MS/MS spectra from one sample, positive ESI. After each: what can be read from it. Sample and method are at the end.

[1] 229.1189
mz=84.0445 | y=173 | label=C4H6NO+;
mz=86.0965 | y=475 | label=C5H12N+;
mz=100.0756 | y=79 | label=C5H10NO+;
mz=116.0706 | y=953 | label=C5H10NO2+;
mz=124.0758 | y=67 | label=C7H10NO+;
mz=130.0499 | y=194 | label=C5H8NO3+ loss of C5H9NO;
mz=142.0867 | y=63 | label=C7H12NO2+ loss of C3H5NO2;
mz=170.0813 | y=1000 | label=C8H12NO3+ loss of C2H5NO;
mz=171.0765 | y=34;
mz=212.0919 | y=31;
mz=229.1192 | y=103 | label=C10H17N2O4+ precursor
Best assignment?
C10H17N2O4+; most likely C10H16N2O4 as [M+H]+. No structure assigned. Likely class: Carboxylic acids and derivatives. Eluted at 76 s.

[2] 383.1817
mz=84.0445 | y=75 | label=C4H6NO+;
mz=121.0648 | y=1000 | label=C8H9O+;
mz=130.0499 | y=54 | label=C5H8NO3+;
mz=219.1019 | y=85 | label=C13H15O3+;
mz=236.1284 | y=77 | label=C13H18NO3+;
mz=250.1073 | y=92 | label=C13H16NO4+;
mz=254.1388 | y=193 | label=C13H20NO4+;
mz=337.1758 | y=112 | label=C17H25N2O5+ loss of CH2O2;
mz=366.1551 | y=278 | label=C18H24NO7+ loss of NH3;
mz=383.1814 | y=395 | label=C18H27N2O7+ precursor
What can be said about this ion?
C18H27N2O7+; most likely C18H26N2O7 as [M+H]+. No structure assigned. Likely class: Carboxylic acids and derivatives. Eluted at 110 s.

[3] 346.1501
mz=85.0285 | y=856 | label=C4H5O2+;
mz=91.0394 | y=47 | label=C3H7O3+;
mz=97.0285 | y=209 | label=C5H5O2+;
mz=107.0489 | y=361 | label=C7H7O+;
mz=109.0281 | y=61 | label=C6H5O2+;
mz=121.0648 | y=1000 | label=C8H9O+;
mz=127.0389 | y=292 | label=C6H7O3+;
mz=131.0487 | y=50 | label=C9H7O+;
mz=139.0754 | y=38;
mz=145.0492 | y=415 | label=C6H9O4+;
mz=149.0600 | y=80 | label=C9H9O2+;
mz=187.1077 | y=207;
mz=346.1502 | y=160 | label=C15H24NO8+ precursor
What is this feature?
C15H24NO8+; most likely C15H20O8 as [M+NH4]+. No structure assigned. Eluted at 111 s.

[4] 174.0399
mz=84.0444 | y=62 | label=C4H6NO+ loss of C2H2O4;
mz=86.0237 | y=122 | label=C3H4NO2+ loss of C3H4O3;
mz=87.0078 | y=333 | label=C3H3O3+ loss of C3H5NO2;
mz=88.0394 | y=1000 | label=C3H6NO2+ loss of C3H2O3;
mz=91.0542 | y=472;
mz=96.0444 | y=122 | label=C5H6NO+ loss of CH2O4;
mz=100.0393 | y=115 | label=C4H6NO2+ loss of C2H2O3;
mz=110.0236 | y=121 | label=C5H4NO2+ loss of CH2O2 + H2O;
mz=114.0187 | y=55 | label=C4H4NO3+ loss of C2H4O2;
mz=128.0342 | y=755 | label=C5H6NO3+ loss of CH2O2;
mz=128.0707 | y=57;
mz=146.0448 | y=166 | label=C5H8NO4+ loss of CO;
mz=156.0292 | y=502 | label=C6H6NO4+ loss of H2O;
mz=174.0398 | y=909 | label=C6H8NO5+ precursor
Best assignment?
Ion formula C6H8NO5+; adduct and structure open. Eluted at 113 s.

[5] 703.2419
mz=107.0491 | y=328 | label=C7H7O+;
mz=203.0528 | y=126 | label=C6H12NaO6+;
mz=219.1026 | y=38;
mz=301.0896 | y=39;
mz=319.0999 | y=1000 | label=C11H20NaO9+;
mz=435.1471 | y=565 | label=C16H28NaO12+;
mz=703.2443 | y=527 | label=C29H44NaO18+ precursor
Annotation?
C29H44NaO18+; most likely C29H44O18 as [M+Na]+. No structure assigned. Eluted at 119 s.

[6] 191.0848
mz=102.0373 | y=147 | label=C4H8NS+ loss of C3H7NO2;
mz=103.0211 | y=470 | label=C4H7OS+ loss of C3H8N2O;
mz=114.0373 | y=152 | label=C5H8NS+ loss of C2H7NO2;
mz=114.0550 | y=1000 | label=C5H8NO2+ loss of C2H7NS;
mz=120.0480 | y=604 | label=C4H10NOS+ loss of C3H5NO;
mz=131.0636 | y=121 | label=C5H11N2S+ loss of C2H4O2;
mz=132.0478 | y=140 | label=C5H10NOS+ loss of C2H5NO;
mz=139.9822 | y=41;
mz=149.0742 | y=532 | label=C5H13N2OS+ loss of C2H2O;
mz=167.9776 | y=51;
mz=168.0246 | y=35;
mz=174.0586 | y=118 | label=C7H12NO2S+ loss of NH3;
mz=191.0847 | y=519 | label=C7H15N2O2S+ precursor
Annotation?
C7H15N2O2S+; most likely C7H14N2O2S as [M+H]+. No structure assigned. Eluted at 121 s.
Candidates for C7H14N2O2S [M+H]+, with the chance of each: S-[2-(3-aminopropanoylamino)ethyl] ethanethioate, CC(=O)SCCNC(=O)CCN (0.38) | CC(=O)NCCC(=O)SCCN (in silico) (0.04) | something else (0.58)

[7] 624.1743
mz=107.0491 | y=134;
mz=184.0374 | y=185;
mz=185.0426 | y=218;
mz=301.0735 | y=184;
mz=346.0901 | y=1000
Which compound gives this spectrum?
No confident match or formula. Eluted at 122 s.

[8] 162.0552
mz=84.9598 | y=111;
mz=91.0543 | y=48 | label=C7H7+ loss of C2HNO2;
mz=116.0496 | y=69 | label=C8H6N+ loss of CH2O2;
mz=118.0651 | y=1000 | label=C8H8N+ loss of CO2;
mz=134.0599 | y=44 | label=C8H8NO+ loss of CO;
mz=144.0444 | y=169 | label=C9H6NO+ loss of H2O;
mz=162.0550 | y=592 | label=C9H8NO2+ precursor
Annotation?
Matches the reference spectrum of Indole-3-carboxylic acid. Formula C9H7NO2, ion [M+H]+, structure O=C(O)c1c[nH]c2ccccc12. Isomers are not excluded. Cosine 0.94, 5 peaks. Eluted at 123 s.

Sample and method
Sample origin: Cucumis melo
Acquired on: Q Exactive
Run details: time: 5 days; treatment: Bacillus velezensis FZB42; material: root, end section
Study: bacterized roots
MassIVE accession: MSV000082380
